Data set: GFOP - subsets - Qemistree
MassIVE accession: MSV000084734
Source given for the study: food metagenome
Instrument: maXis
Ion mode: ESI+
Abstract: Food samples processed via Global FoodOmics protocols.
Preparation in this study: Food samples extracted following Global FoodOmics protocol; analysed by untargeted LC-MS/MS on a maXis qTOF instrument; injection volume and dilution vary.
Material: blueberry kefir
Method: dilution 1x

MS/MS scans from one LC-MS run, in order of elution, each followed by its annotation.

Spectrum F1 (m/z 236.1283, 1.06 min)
peak(91.0554, 114)
peak(103.0548, 151) "C8H7+"
peak(105.0689, 41) "C8H9+"
peak(107.0488, 43) "C7H7O+"
peak(118.0662, 185) "C8H8N+"
peak(119.0730, 999) "C8H9N+•"
peak(120.0794, 257)
peak(131.0846, 45) "C10H11+"
peak(156.0824, 30)
peak(157.0887, 52)
peak(162.1262, 29)
peak(172.1128, 207) "C12H14N+"
peak(190.1226, 534) "C12H16NO+"
peak(191.1265, 56)
Best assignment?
C13H18NO3+; most likely C13H17NO3 as [M+H]+. No structure assigned. Class: Carboxylic acids and derivatives. Confidence 0.94.
Structure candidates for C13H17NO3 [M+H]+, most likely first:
  CC(=O)C(C)NC(Cc1ccccc1)C(=O)O (in silico) 19%
  none of these 81%

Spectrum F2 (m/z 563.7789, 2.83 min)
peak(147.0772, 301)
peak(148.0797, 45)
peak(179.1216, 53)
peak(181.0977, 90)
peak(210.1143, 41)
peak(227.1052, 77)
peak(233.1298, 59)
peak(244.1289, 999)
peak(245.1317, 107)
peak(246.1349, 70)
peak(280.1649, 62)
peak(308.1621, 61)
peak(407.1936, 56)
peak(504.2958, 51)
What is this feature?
No annotation.

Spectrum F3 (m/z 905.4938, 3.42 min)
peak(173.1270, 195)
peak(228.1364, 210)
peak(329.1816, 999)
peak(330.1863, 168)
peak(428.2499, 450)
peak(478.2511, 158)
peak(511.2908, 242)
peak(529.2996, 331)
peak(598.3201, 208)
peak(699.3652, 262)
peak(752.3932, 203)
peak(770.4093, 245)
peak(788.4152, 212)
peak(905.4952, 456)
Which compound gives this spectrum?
C38H69N10O15+; most likely C38H68N10O15 as [M+H]+. No structure assigned. Confidence 0.92.
Structure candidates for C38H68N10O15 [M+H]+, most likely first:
  CC(NC(=O)C(NC(=O)C(CO)NC(=O)C(NC(=O)C(NC(=O)C(CCC(N)=O)NC(=O)C(NC(=O)C(N)C(C)O)C(C)C)C(C)C)C(C)O)C(C)O)C(=O)NC(C(=O)O)C(C)C 10%
  CC(C)CC(NC(=O)C(N)CO)C(=O)NC(CCC(N)=O)C(=O)NC(C(=O)NC(C(=O)NC(CO)C(=O)NC(C(=O)NC(C)C(=O)NC(C(=O)O)C(C)C)C(C)O)C(C)O)C(C)C (in silico) 4%
  none of these 86%

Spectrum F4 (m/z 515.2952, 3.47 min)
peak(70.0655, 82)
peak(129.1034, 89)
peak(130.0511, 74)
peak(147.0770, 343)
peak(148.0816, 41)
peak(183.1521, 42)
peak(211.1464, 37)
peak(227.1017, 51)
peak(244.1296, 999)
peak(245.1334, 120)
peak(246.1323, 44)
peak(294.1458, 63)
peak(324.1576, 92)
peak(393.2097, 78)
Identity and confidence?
Unknown.

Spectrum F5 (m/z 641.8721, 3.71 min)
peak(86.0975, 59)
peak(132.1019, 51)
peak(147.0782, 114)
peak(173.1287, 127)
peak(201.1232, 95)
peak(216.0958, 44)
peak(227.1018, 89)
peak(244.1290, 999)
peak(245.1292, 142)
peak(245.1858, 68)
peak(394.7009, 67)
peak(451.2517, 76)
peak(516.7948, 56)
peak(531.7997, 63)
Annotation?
No annotation.

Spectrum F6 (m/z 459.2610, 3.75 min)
peak(70.0676, 122)
peak(98.0606, 84) "C5H8NO+"
peak(126.0548, 120) "C6H8NO2+"
peak(136.0757, 49) "C8H10NO+"
peak(169.1343, 237) "C9H17N2O+"
peak(170.1360, 57)
peak(197.1295, 173) "C10H17N2O2+"
peak(263.0969, 39)
peak(263.1401, 999) "C14H19N2O3+"
peak(264.1429, 176)
peak(360.1920, 877) "C19H26N3O4+"
peak(361.1952, 221)
peak(362.1958, 43)
peak(459.2604, 40) "C24H35N4O5+ precursor"
What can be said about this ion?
C24H35N4O5+; most likely C24H34N4O5 as [M+H]+. No structure assigned. Class: Polypeptides. Confidence 0.98.
Structure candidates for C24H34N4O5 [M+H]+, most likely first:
  CC(C)C(N)C(=O)N1CCCC1C(=O)N1CCCC1C(=O)NC(Cc1ccccc1)C(=O)O (in silico) 22%
  none of these 78%

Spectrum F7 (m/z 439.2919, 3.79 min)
peak(70.0673, 106)
peak(86.0966, 87) "C5H12N+"
peak(98.0605, 51) "C5H8NO+"
peak(126.0555, 98) "C6H8NO2+"
peak(183.1490, 133) "C10H19N2O+"
peak(195.1124, 28)
peak(211.1429, 161) "C11H19N2O2+"
peak(212.1465, 25)
peak(229.1547, 999) "C11H21N2O3+"
peak(230.1557, 102)
peak(326.2078, 581) "C16H28N3O4+"
peak(327.2110, 135)
peak(439.2940, 33) "C22H39N4O5+ precursor"
Which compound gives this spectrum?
C22H39N4O5+; most likely C22H38N4O5 as [M+H]+. No structure assigned. Class: Polypeptides. Confidence 1.00.
Structure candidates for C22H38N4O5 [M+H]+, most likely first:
  CC(C)CC(N)C(=O)N1CCCC1C(=O)N1CCCC1C(=O)NC(CC(C)C)C(=O)O 13%
  CCC(C)C(N)C(=O)N1CCCC1C(=O)N1CCCC1C(=O)NC(CC(C)C)C(=O)O (in silico) 6%
  CCC(C)C(N)C(=O)N1CCCC1C(=O)N1CCCC1C(=O)NC(C(=O)O)C(C)CC (in silico) 5%
  CCC(C)C(NC(=O)C1CCCN1C(=O)C1CCCN1C(=O)C(N)CC(C)C)C(=O)O (in silico) 4%
  none of these 72%

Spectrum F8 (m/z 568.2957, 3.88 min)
peak(70.0666, 130)
peak(120.0811, 119) "C8H10N+"
peak(166.0860, 236) "C9H12NO2+"
peak(169.1333, 999) "C9H17N2O+"
peak(197.1297, 322) "C10H17N2O2+"
peak(231.1697, 96) "C11H23N2O3+"
peak(237.1220, 105)
peak(241.0807, 120)
peak(328.2249, 411)
peak(329.2225, 98) "C20H29N2O2+"
peak(338.1340, 376) "C15H20N3O6+"
peak(409.2079, 173) "C19H29N4O6+"
peak(511.1996, 80)
peak(565.2283, 106)
Identity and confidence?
C26H42N5O9+; most likely C26H41N5O9 as [M+H]+. No structure assigned. Class: Polypeptides. Confidence 0.93.
Structure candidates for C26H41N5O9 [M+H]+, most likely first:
  CC(C)CC(NC(=O)C(NC(=O)C1CCCN1C(=O)C(CCC(=O)O)NC(=O)C1CCC(=O)N1)C(C)C)C(=O)O (in silico) 8%
  CCC(C)C(NC(=O)C(NC(=O)C1CCCN1C(=O)C(CCC(=O)O)NC(=O)C1CCC(=O)N1)C(C)C)C(=O)O (in silico) 3%
  none of these 89%

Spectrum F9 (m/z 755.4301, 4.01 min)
peak(198.1228, 147) "C9H16N3O2+"
peak(226.1188, 829) "C10H16N3O3+"
peak(227.1200, 97)
peak(258.1104, 97) "C11H12N7O+"
peak(355.1628, 999)
peak(356.1655, 179)
peak(426.2330, 123)
peak(454.2297, 521)
peak(525.2686, 281)
peak(568.2993, 134)
peak(585.3244, 965)
peak(586.3270, 348)
peak(624.3358, 274)
peak(755.4236, 157) "C34H59N8O11+ precursor"
What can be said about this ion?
C34H59N8O11+; most likely C34H58N8O11 as [M+H]+. No structure assigned. Confidence 0.91.

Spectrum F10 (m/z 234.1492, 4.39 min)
peak(107.0496, 999) "C7H7O+"
peak(108.0531, 158)
peak(110.0973, 100) "C7H12N+"
peak(111.0818, 34)
peak(128.1075, 149) "C7H14NO+"
peak(234.1488, 44) "C14H20NO2+ precursor"
Identity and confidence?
Composition C14H20NO2+; not identified further. Confidence 0.99.

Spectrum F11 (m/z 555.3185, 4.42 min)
peak(86.0975, 334)
peak(120.0814, 760) "C8H10N+"
peak(121.0869, 122)
peak(136.0816, 78)
peak(182.0807, 197) "C9H12NO3+"
peak(199.1835, 142)
peak(233.1650, 999) "C14H21N2O+"
peak(234.1668, 190)
peak(245.1108, 92)
peak(261.1594, 686) "C15H21N2O2+"
peak(262.1633, 149)
peak(295.1681, 465) "C20H23O2+"
peak(296.1703, 90)
peak(374.2447, 58) "C21H32N3O3+"
Annotation?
C30H43N4O6+; most likely C30H42N4O6 as [M+H]+. No structure assigned. Class: Polypeptides. Confidence 1.00.
Structure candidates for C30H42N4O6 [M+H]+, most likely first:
  CC(C)CC(NC(=O)C(N)Cc1ccccc1)C(=O)NC(CC(C)C)C(=O)NC(Cc1ccc(O)cc1)C(=O)O (in silico) 7%
  CCC(C)C(NC(=O)C(N)Cc1ccccc1)C(=O)NC(CC(C)C)C(=O)NC(Cc1ccc(O)cc1)C(=O)O (in silico) 4%
  none of these 89%
